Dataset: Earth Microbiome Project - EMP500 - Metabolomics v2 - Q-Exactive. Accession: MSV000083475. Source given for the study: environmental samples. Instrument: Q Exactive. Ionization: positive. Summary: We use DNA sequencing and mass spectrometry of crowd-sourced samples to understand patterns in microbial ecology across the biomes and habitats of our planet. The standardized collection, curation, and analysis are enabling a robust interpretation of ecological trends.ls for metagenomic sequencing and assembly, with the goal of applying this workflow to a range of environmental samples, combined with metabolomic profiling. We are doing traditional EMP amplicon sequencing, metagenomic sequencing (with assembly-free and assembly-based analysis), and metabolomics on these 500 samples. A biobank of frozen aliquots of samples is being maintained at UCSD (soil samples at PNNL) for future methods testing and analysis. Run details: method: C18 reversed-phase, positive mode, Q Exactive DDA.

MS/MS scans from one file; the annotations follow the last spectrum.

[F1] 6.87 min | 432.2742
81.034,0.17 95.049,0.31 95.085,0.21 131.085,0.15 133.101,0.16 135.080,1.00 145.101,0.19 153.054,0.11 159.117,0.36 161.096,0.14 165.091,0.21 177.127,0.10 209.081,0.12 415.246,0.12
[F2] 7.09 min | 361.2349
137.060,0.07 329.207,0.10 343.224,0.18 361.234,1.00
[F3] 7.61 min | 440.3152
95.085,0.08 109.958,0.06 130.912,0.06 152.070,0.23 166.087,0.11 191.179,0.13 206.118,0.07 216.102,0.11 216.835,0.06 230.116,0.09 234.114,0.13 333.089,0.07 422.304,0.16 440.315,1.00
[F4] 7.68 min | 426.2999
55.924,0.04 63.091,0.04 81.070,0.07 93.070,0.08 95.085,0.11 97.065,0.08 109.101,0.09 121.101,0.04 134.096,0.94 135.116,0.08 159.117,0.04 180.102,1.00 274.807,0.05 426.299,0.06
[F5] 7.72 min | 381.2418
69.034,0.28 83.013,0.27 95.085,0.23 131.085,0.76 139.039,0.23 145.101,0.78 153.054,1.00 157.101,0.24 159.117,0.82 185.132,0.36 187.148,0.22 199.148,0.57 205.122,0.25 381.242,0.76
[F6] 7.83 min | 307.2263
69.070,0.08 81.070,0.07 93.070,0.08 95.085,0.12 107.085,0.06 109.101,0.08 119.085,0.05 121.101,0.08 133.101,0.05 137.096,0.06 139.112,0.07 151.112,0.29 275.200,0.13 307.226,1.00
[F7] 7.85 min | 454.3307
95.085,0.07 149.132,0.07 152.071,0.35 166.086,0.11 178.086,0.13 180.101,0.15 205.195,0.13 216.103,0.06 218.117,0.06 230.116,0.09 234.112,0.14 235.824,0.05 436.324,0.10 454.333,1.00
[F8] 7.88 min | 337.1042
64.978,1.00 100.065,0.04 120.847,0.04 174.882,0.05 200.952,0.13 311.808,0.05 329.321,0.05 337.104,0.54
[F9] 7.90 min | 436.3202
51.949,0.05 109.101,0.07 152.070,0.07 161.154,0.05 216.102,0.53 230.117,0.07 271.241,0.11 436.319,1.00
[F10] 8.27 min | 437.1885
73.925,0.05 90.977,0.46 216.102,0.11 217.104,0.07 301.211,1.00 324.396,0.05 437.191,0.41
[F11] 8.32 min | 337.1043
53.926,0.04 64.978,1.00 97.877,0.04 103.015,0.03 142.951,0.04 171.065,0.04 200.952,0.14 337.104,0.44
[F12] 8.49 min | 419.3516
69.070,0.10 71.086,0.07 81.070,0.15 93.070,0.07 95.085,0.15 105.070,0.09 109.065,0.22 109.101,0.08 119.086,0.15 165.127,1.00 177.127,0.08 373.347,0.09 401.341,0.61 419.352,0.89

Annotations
F1 (432.2742): Ion formula C25H38NO5+; adduct and structure open.
F2 (361.2349): Ion formula C20H34NaO4+; adduct and structure open.
F3 (440.3152): Ion formula C28H42NO3+; adduct and structure open. Estimated probability 0.96.
Chance of each structure for C28H41NO3 [M+H]+: COc1cccc(C=NCC2(O)CCC3C4CCC5CCCCC5(C)C4CCC32C)c1O 0.13; other 0.87
F4 (426.2999): Likely formula C27H39NO3 ([M+H]+, ion C27H40NO3+). Estimated probability 0.88.
Chance of each structure for C27H39NO3 [M+H]+: Spongidepsin, C#CCCCC1CC(C)CCC(C)CC(C)C(=O)N(C)C(Cc2ccccc2)C(=O)O1 0.44; other 0.56
F5 (381.2418): Ion formula C25H33O3+; adduct and structure open.
F6 (307.2263): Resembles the [M+H-H2O]+ spectrum of FA 18:3;O2 (m/z 293.2111); the precursor differs by +CH2. Ion formula C19H31O3+. Reads as one more CH2 (methylated form or homolog). The scaffold is a hypothesis.
F7 (454.3307): Ion formula C29H44NO3+; adduct and structure open. Estimated probability 0.99.
F8 (337.1042): No confident match or formula.
F9 (436.3202): Peaks explained: 271.241 C20H31+, 216.102 C13H14NO2+. Ion formula probably C29H42NO2+. Estimated probability 0.51.
F10 (437.1885): Not annotated.
F11 (337.1043): Not annotated.
F12 (419.3516): Ion formula C27H47O3+; adduct and structure open.
